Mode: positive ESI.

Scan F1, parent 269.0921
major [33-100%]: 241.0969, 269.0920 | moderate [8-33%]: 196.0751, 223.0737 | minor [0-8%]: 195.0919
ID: Ion C15H13N2O3+, likely [M+H]+ of C15H12N2O3; structure open. (p = 0.97). It comes off at 4.5 min.
Fragment ions: m/z 195.0919 C13H11N2+ loss of C2H2O3 | m/z 241.0969 C14H13N2O2+ loss of CO | m/z 269.0920 C15H13N2O3+ (precursor)
Structure candidates for C15H12N2O3 [M+H]+, most likely first: CCC(=O)c1nc(C(=O)O)cc2c1[nH]c1ccccc12 (in silico): 14% | 1-acetyl-4-methyl-9H-pyrido[3,4-b]indole-3-carboxylic acid, CC(=O)c1nc(C(=O)O)c(C)c2c1[nH]c1ccccc12: 11% | CC(=O)c1nc(C(=O)O)cc2c3ccccc3n(C)c12 (in silico): 5% | none of these: 70%

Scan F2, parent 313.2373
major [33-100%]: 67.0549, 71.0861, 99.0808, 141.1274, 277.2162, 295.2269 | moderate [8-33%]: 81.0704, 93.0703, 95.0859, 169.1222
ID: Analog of FA 18:2;O; mass difference +15.9949, +O. (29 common, 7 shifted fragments) Formula C18H32O4, [M+H]+. Likely change: an extra oxygen (hydroxylated or oxidized form). The link is tentative. It comes off at 4.5 min.
Fragment ions: m/z 67.0549 C5H7+ | m/z 71.0861 C5H11+ | m/z 81.0704 C6H9+ | m/z 93.0703 C7H9+ | m/z 95.0859 C7H11+ | m/z 99.0808 C6H11O+ | m/z 169.1222 C10H17O2+ | m/z 277.2162 C18H29O2+ loss of 2 H2O | m/z 295.2269 C18H31O3+ loss of H2O

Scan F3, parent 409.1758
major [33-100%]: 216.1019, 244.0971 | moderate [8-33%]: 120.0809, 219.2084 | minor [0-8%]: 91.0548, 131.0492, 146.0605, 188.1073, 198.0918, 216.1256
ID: Ion C23H25N2O5+, likely [M+H]+ of C23H24N2O5; structure open. Class: Carboxylic acids and derivatives. (p = 0.75). It comes off at 4.5 min.
Fragment ions: m/z 91.0548 C7H7+ | m/z 120.0809 C8H10N+ | m/z 131.0492 C9H7O+ | m/z 146.0605 C9H8NO+ | m/z 188.1073 C12H14NO+ | m/z 198.0918 C13H12NO+ | m/z 216.1019 C13H14NO2+ | m/z 244.0971 C14H14NO3+

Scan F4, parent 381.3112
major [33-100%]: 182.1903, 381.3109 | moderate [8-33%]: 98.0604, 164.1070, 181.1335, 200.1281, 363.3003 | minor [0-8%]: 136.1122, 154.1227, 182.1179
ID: Ion C22H41N2O3+, likely [M+H]+ of C22H40N2O3; structure open. (p = 0.87). It comes off at 4.5 min.
Fragment ions: m/z 98.0604 C5H8NO+ | m/z 136.1122 C9H14N+ | m/z 154.1227 C9H16NO+ | m/z 164.1070 C10H14NO+ | m/z 181.1335 C10H17N2O+ | m/z 182.1179 C10H16NO2+ | m/z 182.1903 C12H24N+ | m/z 200.1281 C10H18NO3+ | m/z 363.3003 C22H39N2O2+ loss of H2O | m/z 381.3109 C22H41N2O3+ (precursor)
Structure candidates for C22H40N2O3 [M+H]+, most likely first: CC1(C)CC2(CC(C)(C)N1O)OC1(CCCCCCCCCCC1)NC2=O: 29% | CC1(C)CC2(CC(C)(CO)N1)OC1(CCCCCCCCCCC1)NC2=O (in silico): 4% | none of these: 67%

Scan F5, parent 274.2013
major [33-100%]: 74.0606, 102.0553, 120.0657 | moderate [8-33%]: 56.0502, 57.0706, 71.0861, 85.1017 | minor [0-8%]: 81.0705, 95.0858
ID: Ion C14H28NO4+, likely [M+H]+ of C14H27NO4; structure open. (p = 1.00). It comes off at 4.5 min.
Fragment ions: m/z 56.0502 C3H6N+ | m/z 57.0706 C4H9+ | m/z 71.0861 C5H11+ | m/z 74.0606 C3H8NO+ | m/z 81.0705 C6H9+ | m/z 85.1017 C6H13+ | m/z 95.0858 C7H11+ | m/z 102.0553 C4H8NO2+ | m/z 120.0657 C4H10NO3+
Structure candidates for C14H27NO4 [M+H]+, most likely first: Thr-C10:0, CCCCCCCCCC(=O)NC(C(=O)O)C(C)O (in silico): 11% | none of these: 89%

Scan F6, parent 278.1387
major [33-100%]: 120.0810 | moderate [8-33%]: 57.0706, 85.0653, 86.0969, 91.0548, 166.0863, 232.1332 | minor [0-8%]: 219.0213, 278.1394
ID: Ion C15H20NO4+, likely [M+H]+ of C15H19NO4; structure open. Class: Carboxylic acids and derivatives. (p = 0.99). It comes off at 4.6 min.
Fragment ions: m/z 57.0706 C4H9+ | m/z 85.0653 C5H9O+ | m/z 86.0969 C5H12N+ | m/z 91.0548 C7H7+ | m/z 120.0810 C8H10N+ | m/z 166.0863 C9H12NO2+ | m/z 232.1332 C14H18NO2+ loss of CH2O2 | m/z 278.1394 C15H20NO4+ (precursor)
Structure candidates for C15H19NO4 [M+H]+, most likely first: CC(C)CC(=O)C(=O)NC(Cc1ccccc1)C(=O)O (in silico): 15% | CCC(C)C(=O)C(=O)NC(Cc1ccccc1)C(=O)O (in silico): 3% | none of these: 82%

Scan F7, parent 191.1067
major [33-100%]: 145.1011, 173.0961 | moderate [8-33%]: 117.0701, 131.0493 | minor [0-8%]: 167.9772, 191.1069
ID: [M+H]+, C12H14O2, CCCCC1OC(=O)c2ccccc21, Butylphthalide [level 2] Stereochemistry is not determined. It comes off at 4.6 min.
Fragment ions: m/z 117.0701 C9H9+ loss of C3H6O2 | m/z 131.0493 C9H7O+ loss of C3H8O | m/z 145.1011 C11H13+ loss of CH2O2 | m/z 173.0961 C12H13O+ loss of H2O | m/z 191.1069 C12H15O2+ (precursor)

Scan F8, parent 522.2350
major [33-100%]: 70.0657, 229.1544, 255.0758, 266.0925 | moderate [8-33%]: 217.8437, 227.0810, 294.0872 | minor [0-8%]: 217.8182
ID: Ion C27H32N5O6+, likely [M+H]+ of C27H31N5O6; structure open. (p = 0.97). It comes off at 4.6 min.
Fragment ions: m/z 70.0657 C4H8N+ | m/z 227.0810 C11H9N5O+• | m/z 229.1544 C11H21N2O3+ | m/z 255.0758 C12H9N5O2+• | m/z 266.0925 C15H12N3O2+ | m/z 294.0872 C16H12N3O3+

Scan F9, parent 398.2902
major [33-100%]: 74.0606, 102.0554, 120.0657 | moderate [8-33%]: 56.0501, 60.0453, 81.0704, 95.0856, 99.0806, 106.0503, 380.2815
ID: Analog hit: FA 14:1 amide of threonine | [M+H]+ | delta +70.0419 | +C4H6O. (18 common, 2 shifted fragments) Ion C22H40NO5+, neutral C22H39NO5. The formula is firmer than the structure. It comes off at 4.6 min.
Fragment ions: m/z 56.0501 C3H6N+ | m/z 60.0453 C2H6NO+ | m/z 74.0606 C3H8NO+ | m/z 81.0704 C6H9+ | m/z 95.0856 C7H11+ | m/z 102.0554 C4H8NO2+ | m/z 106.0503 C3H8NO3+ | m/z 120.0657 C4H10NO3+ | m/z 380.2815 C22H38NO4+ loss of H2O

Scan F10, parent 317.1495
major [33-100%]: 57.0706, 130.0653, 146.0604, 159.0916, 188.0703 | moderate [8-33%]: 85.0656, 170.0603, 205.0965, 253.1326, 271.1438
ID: Ion C17H21N2O4+, likely [M+H]+ of C17H20N2O4; structure open. (p = 1.00). It comes off at 4.6 min.
Fragment ions: m/z 57.0706 C4H9+ | m/z 85.0656 C5H9O+ | m/z 130.0653 C9H8N+ | m/z 146.0604 C9H8NO+ | m/z 159.0916 C10H11N2+ | m/z 170.0603 C11H8NO+ | m/z 188.0703 C11H10NO2+ | m/z 271.1438 C16H19N2O2+ loss of CH2O2
Structure candidates for C17H20N2O4 [M+H]+, most likely first: CCC(C)C(=O)C(=O)NC(Cc1c[nH]c2ccccc12)C(=O)O: 18% | CC(C)CC(=O)C(=O)NC(Cc1c[nH]c2ccccc12)C(=O)O (in silico): 9% | none of these: 73%

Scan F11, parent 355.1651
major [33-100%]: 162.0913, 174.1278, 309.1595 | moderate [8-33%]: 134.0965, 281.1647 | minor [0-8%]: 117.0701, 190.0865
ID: Ion C20H23N2O4+, likely [M+H]+ of C20H22N2O4; structure open. Class: Carboxylic acids and derivatives. (p = 0.98). It comes off at 4.6 min.
Fragment ions: m/z 117.0701 C9H9+ | m/z 134.0965 C9H12N+ | m/z 162.0913 C10H12NO+ | m/z 174.1278 C12H16N+ | m/z 190.0865 C11H12NO2+ | m/z 281.1647 C18H21N2O+ loss of C2H2O3 | m/z 309.1595 C19H21N2O2+ loss of CH2O2

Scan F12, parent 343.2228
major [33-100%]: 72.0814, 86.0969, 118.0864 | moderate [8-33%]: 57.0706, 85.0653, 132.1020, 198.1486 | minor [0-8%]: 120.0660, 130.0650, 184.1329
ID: Ion C17H31N2O5+, likely [M+H]+ of C17H30N2O5; structure open. Class: Carboxylic acids and derivatives. (p = 0.99). It comes off at 4.6 min.
Fragment ions: m/z 57.0706 C4H9+ | m/z 72.0814 C4H10N+ | m/z 85.0653 C5H9O+ | m/z 86.0969 C5H12N+ | m/z 118.0864 C5H12NO2+ | m/z 120.0660 C4H10NO3+ | m/z 130.0650 C9H8N+ | m/z 132.1020 C6H14NO2+ | m/z 184.1329 C10H18NO2+ | m/z 198.1486 C11H20NO2+

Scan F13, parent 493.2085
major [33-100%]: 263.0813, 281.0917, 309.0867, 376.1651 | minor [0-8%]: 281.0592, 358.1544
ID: Ion C26H29N4O6+, likely [M+H]+ of C26H28N4O6; structure open. (p = 0.97). It comes off at 4.6 min.
Fragment ions: m/z 263.0813 C16H11N2O2+ | m/z 309.0867 C17H13N2O4+

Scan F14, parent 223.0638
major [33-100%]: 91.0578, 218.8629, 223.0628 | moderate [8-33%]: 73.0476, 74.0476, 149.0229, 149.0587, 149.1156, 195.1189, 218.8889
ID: No annotation. It comes off at 4.6 min.

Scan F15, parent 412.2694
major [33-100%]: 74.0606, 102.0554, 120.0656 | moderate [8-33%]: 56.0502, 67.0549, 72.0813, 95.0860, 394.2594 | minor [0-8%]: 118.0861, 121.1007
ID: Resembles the [M+H]+ spectrum of FA 18:3 amide of threonine (m/z 380.2795); the precursor differs by +O2. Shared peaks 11, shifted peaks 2. Ion C22H38NO6+, neutral C22H37NO6. The scaffold is a hypothesis. It comes off at 4.6 min.
Fragment ions: m/z 56.0502 C3H6N+ | m/z 67.0549 C5H7+ | m/z 72.0813 C4H10N+ | m/z 74.0606 C3H8NO+ | m/z 95.0860 C7H11+ | m/z 102.0554 C4H8NO2+ | m/z 118.0861 C5H12NO2+ | m/z 120.0656 C4H10NO3+ | m/z 121.1007 C9H13+ | m/z 394.2594 C22H36NO5+ loss of H2O

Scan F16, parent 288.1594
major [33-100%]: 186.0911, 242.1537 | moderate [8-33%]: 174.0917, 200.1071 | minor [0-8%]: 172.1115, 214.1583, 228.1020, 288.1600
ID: Ion C17H22NO3+, likely [M+H]+ of C17H21NO3; structure open. Class: Carboxylic acids and derivatives. (p = 0.96). It comes off at 4.7 min.
Fragment ions: m/z 172.1115 C12H14N+ | m/z 174.0917 C11H12NO+ | m/z 186.0911 C12H12NO+ | m/z 200.1071 C13H14NO+ loss of C4H8O2 | m/z 228.1020 C14H14NO2+ loss of C3H8O | m/z 242.1537 C16H20NO+ loss of CH2O2 | m/z 288.1600 C17H22NO3+ (precursor)

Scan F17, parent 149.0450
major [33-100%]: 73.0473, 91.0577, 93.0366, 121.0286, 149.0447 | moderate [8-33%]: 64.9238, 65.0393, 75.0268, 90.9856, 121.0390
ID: No confident match or formula. It comes off at 4.7 min.

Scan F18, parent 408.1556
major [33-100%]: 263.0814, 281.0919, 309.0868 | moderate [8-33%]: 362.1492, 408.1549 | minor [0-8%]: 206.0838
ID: Ion C22H22N3O5+, likely [M+H]+ of C22H21N3O5; structure open. (p = 0.96). It comes off at 4.7 min.
Fragment ions: m/z 263.0814 C16H11N2O2+ | m/z 281.0919 C16H13N2O3+ | m/z 309.0868 C17H13N2O4+ loss of C5H9NO | m/z 408.1549 C22H22N3O5+ (precursor)
Structure candidates for C22H21N3O5 [M+H]+, most likely first: CC(C)C(NC(=O)c1cc2c([nH]c3ccccc32)c(-c2ccc(CO)o2)n1)C(=O)O (in silico): 23% | none of these: 77%

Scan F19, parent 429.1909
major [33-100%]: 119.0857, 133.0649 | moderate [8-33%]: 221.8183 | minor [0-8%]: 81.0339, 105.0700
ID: Tentative composition C24H29O7+. (p = 0.88). It comes off at 4.7 min.
Fragment ions: m/z 81.0339 C5H5O+ | m/z 105.0700 C8H9+ | m/z 119.0857 C9H11+ | m/z 133.0649 C9H9O+

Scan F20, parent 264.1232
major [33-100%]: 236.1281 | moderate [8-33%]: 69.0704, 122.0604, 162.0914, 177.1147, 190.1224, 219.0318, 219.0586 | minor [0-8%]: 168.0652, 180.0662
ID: The ion is C14H18NO4+. (p = 0.99). It comes off at 4.7 min.
Fragment ions: m/z 69.0704 C5H9+ | m/z 122.0604 C7H8NO+ | m/z 162.0914 C10H12NO+ | m/z 168.0652 C8H10NO3+ loss of C6H8O | m/z 180.0662 C9H10NO3+ loss of C5H8O | m/z 190.1224 C12H16NO+ loss of C2H2O3 | m/z 236.1281 C13H18NO3+ loss of CO
Structure candidates for C14H17NO4 [M+H]+, most likely first: 2-(2,2-diethyl-3-oxo-1,4-benzoxazin-4-yl)acetic acid, CCC1(CC)Oc2ccccc2N(CC(=O)O)C1=O: 10% | none of these: 90%

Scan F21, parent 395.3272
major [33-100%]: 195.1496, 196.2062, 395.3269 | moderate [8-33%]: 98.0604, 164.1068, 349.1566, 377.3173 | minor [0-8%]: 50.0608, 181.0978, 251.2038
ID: The ion is C23H43N2O3+. (p = 0.98). It comes off at 4.7 min.
Fragment ions: m/z 98.0604 C5H8NO+ | m/z 164.1068 C10H14NO+ | m/z 181.0978 C9H13N2O2+ | m/z 195.1496 C11H19N2O+ | m/z 196.2062 C13H26N+ | m/z 377.3173 C23H41N2O2+ loss of H2O | m/z 395.3269 C23H43N2O3+ (precursor)
Structure candidates for C23H42N2O3 [M+H]+, most likely first: CN1C(=O)C2(CC(C)(C)N(O)C(C)(C)C2)OC12CCCCCCCCCCC2 (in silico): 12% | none of these: 88%

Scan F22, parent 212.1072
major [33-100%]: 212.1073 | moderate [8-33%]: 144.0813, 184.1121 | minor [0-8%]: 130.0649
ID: Ion C14H14NO+, likely [M+H]+ of C14H13NO; structure open. (p = 0.90). It comes off at 4.7 min.
Fragment ions: m/z 130.0649 C9H8N+ loss of C5H6O | m/z 144.0813 C10H10N+ loss of C4H4O | m/z 184.1121 C13H14N+ loss of CO | m/z 212.1073 C14H14NO+ (precursor)
Structure candidates for C14H13NO [M+H]+, most likely first: 9-methyl-3-methylidene-1,2-dihydrocarbazol-4-one, C=C1CCc2c(c3ccccc3n2C)C1=O: 40% | 10-methyl-3-methylidene-1,2-dihydropyrido[1,2-a]indol-4-one, C=C1CCc2c(C)c3ccccn3c2C1=O: 6% | none of these: 54%

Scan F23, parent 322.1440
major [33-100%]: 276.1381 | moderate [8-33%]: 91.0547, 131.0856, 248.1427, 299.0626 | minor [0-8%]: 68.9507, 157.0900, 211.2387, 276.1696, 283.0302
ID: Ion C20H20NO3+, likely [M+H]+ of C20H19NO3; structure open. (p = 0.94). It comes off at 4.7 min.
Fragment ions: m/z 91.0547 C7H7+ | m/z 131.0856 C10H11+ | m/z 276.1381 C19H18NO+ loss of CH2O2

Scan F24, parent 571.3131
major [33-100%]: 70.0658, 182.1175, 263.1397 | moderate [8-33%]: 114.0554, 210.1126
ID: Not annotated. It comes off at 4.7 min.

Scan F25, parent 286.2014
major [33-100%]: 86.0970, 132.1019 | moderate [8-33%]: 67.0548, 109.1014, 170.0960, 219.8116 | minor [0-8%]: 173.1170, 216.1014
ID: The ion is C15H28NO4+. (p = 1.00). It comes off at 4.7 min.
Fragment ions: m/z 67.0548 C5H7+ | m/z 86.0970 C5H12N+ | m/z 109.1014 C8H13+ | m/z 132.1019 C6H14NO2+ | m/z 170.0960 C12H12N+ | m/z 173.1170 C9H17O3+

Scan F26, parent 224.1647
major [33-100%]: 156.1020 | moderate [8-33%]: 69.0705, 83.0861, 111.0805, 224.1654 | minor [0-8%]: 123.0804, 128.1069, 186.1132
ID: The ion is C13H22NO2+. (p = 1.00). It comes off at 4.7 min.
Fragment ions: m/z 69.0705 C5H9+ | m/z 83.0861 C6H11+ | m/z 111.0805 C7H11O+ | m/z 123.0804 C8H11O+ | m/z 128.1069 C7H14NO+ loss of C6H8O | m/z 156.1020 C8H14NO2+ loss of C5H8 | m/z 224.1654 C13H22NO2+ (precursor)

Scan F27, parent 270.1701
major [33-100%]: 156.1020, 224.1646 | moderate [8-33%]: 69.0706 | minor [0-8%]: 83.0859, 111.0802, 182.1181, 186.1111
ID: Ion C14H24NO4+, likely [M+H]+ of C14H23NO4; structure open. (p = 0.96). It comes off at 4.7 min.
Fragment ions: m/z 69.0706 C5H9+ | m/z 83.0859 C6H11+ | m/z 111.0802 C7H11O+ | m/z 156.1020 C8H14NO2+ | m/z 182.1181 C10H16NO2+ loss of C4H8O2 | m/z 224.1646 C13H22NO2+ loss of CH2O2

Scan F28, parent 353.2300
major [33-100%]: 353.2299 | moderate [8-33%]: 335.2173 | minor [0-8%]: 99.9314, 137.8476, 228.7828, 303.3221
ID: No confident match or formula. It comes off at 4.8 min.

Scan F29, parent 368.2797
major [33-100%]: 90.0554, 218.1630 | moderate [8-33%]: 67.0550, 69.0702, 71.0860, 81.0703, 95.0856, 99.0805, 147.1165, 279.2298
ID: The ion is C21H38NO4+. Class: Carboxylic acids and derivatives. (p = 1.00). It comes off at 4.8 min.
Fragment ions: m/z 67.0550 C5H7+ | m/z 69.0702 C5H9+ | m/z 71.0860 C5H11+ | m/z 81.0703 C6H9+ | m/z 90.0554 C3H8NO2+ | m/z 95.0856 C7H11+ | m/z 99.0805 C6H11O+ | m/z 147.1165 C11H15+

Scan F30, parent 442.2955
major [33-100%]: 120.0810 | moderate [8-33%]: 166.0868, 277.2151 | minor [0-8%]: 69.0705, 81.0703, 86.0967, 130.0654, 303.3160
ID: Ion C27H40NO4+, likely [M+H]+ of C27H39NO4; structure open. (p = 0.87). It comes off at 4.8 min.
Fragment ions: m/z 69.0705 C5H9+ | m/z 81.0703 C6H9+ | m/z 86.0967 C5H12N+ | m/z 120.0810 C8H10N+ | m/z 130.0654 C9H8N+ | m/z 166.0868 C9H12NO2+

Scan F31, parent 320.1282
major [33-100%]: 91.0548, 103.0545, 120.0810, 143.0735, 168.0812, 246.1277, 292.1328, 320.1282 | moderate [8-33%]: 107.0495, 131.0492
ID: The ion is C20H18NO3+. (p = 0.98). It comes off at 4.9 min.
Fragment ions: m/z 91.0548 C7H7+ | m/z 103.0545 C8H7+ | m/z 107.0495 C7H7O+ | m/z 120.0810 C8H10N+ | m/z 131.0492 C9H7O+ | m/z 143.0735 C10H9N+• | m/z 168.0812 C12H10N+ | m/z 246.1277 C18H16N+ loss of C2H2O3 | m/z 292.1328 C19H18NO2+ loss of CO | m/z 320.1282 C20H18NO3+ (precursor)

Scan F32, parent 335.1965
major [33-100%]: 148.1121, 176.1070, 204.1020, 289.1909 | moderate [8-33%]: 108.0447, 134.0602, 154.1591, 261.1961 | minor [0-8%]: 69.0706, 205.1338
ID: Ion C18H27N2O4+, likely [M+H]+ of C18H26N2O4; structure open. (p = 0.86). It comes off at 4.9 min.
Fragment ions: m/z 69.0706 C5H9+ | m/z 108.0447 C6H6NO+ | m/z 134.0602 C8H8NO+ | m/z 148.1121 C10H14N+ | m/z 154.1591 C10H20N+ | m/z 176.1070 C11H14NO+ | m/z 204.1020 C12H14NO2+ | m/z 205.1338 C12H17N2O+ | m/z 261.1961 C16H25N2O+ loss of C2H2O3 | m/z 289.1909 C17H25N2O2+ loss of CH2O2

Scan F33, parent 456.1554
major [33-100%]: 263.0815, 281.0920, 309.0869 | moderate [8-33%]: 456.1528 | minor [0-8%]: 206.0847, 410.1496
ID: Ion C26H22N3O5+, likely [M+H]+ of C26H21N3O5; structure open. (p = 0.90). It comes off at 4.9 min.
Fragment ions: m/z 263.0815 C16H11N2O2+ | m/z 281.0920 C16H13N2O3+ | m/z 309.0869 C17H13N2O4+ | m/z 410.1496 C25H20N3O3+ loss of CH2O2 | m/z 456.1528 C26H22N3O5+ (precursor)
Structure candidates for C26H21N3O5 [M+H]+, most likely first: O=C(NC(Cc1ccccc1)C(=O)O)c1cc2c([nH]c3ccccc32)c(-c2ccc(CO)o2)n1 (in silico): 21% | none of these: 79%

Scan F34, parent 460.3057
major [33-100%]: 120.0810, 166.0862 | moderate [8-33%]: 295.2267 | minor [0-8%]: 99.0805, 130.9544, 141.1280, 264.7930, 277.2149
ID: Ion C27H42NO5+, likely [M+H]+ of C27H41NO5; structure open. Class: Carboxylic acids and derivatives. (p = 0.91). It comes off at 4.9 min.
Fragment ions: m/z 99.0805 C6H11O+ | m/z 120.0810 C8H10N+ | m/z 141.1280 C9H17O+ | m/z 166.0862 C9H12NO2+ | m/z 295.2267 C18H31O3+

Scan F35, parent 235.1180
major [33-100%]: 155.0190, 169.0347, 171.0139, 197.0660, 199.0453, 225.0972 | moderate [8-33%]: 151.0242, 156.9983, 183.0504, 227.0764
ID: Unknown. It comes off at 4.9 min.

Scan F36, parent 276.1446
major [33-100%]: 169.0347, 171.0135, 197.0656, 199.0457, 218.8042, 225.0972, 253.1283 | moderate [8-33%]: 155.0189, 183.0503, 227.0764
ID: Unknown. It comes off at 4.9 min.

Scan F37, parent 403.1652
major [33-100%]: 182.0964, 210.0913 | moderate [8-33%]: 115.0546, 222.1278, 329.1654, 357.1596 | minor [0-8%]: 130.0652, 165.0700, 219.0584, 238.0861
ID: Ion C24H23N2O4+, likely [M+H]+ of C24H22N2O4; structure open. Class: Carboxylic acids and derivatives. (p = 0.86). It comes off at 4.9 min.
Fragment ions: m/z 115.0546 C9H7+ | m/z 130.0652 C9H8N+ | m/z 165.0700 C13H9+ | m/z 182.0964 C13H12N+ | m/z 210.0913 C14H12NO+ | m/z 222.1278 C16H16N+ | m/z 238.0861 C15H12NO2+ | m/z 329.1654 C22H21N2O+ loss of C2H2O3 | m/z 357.1596 C23H21N2O2+ loss of CH2O2

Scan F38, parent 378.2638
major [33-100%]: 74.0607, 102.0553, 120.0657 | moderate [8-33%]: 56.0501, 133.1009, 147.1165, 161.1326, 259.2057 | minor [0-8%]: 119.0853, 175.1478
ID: The ion is C22H36NO4+. (p = 1.00). It comes off at 4.9 min.
Fragment ions: m/z 56.0501 C3H6N+ | m/z 74.0607 C3H8NO+ | m/z 102.0553 C4H8NO2+ | m/z 119.0853 C9H11+ | m/z 120.0657 C4H10NO3+ | m/z 133.1009 C10H13+ | m/z 147.1165 C11H15+ | m/z 161.1326 C12H17+ | m/z 175.1478 C13H19+ | m/z 259.2057 C18H27O+

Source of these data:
Organisms in the study include: Botrytis cinerea, Bacillus subtilis
MS platform: Q Exactive HF
Preparation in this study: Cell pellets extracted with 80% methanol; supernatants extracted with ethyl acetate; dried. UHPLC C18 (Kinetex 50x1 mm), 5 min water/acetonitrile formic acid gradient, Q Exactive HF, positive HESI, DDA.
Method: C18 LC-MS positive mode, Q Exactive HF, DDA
Data set: Botrytis-Bacillus - Interaction
Keywords: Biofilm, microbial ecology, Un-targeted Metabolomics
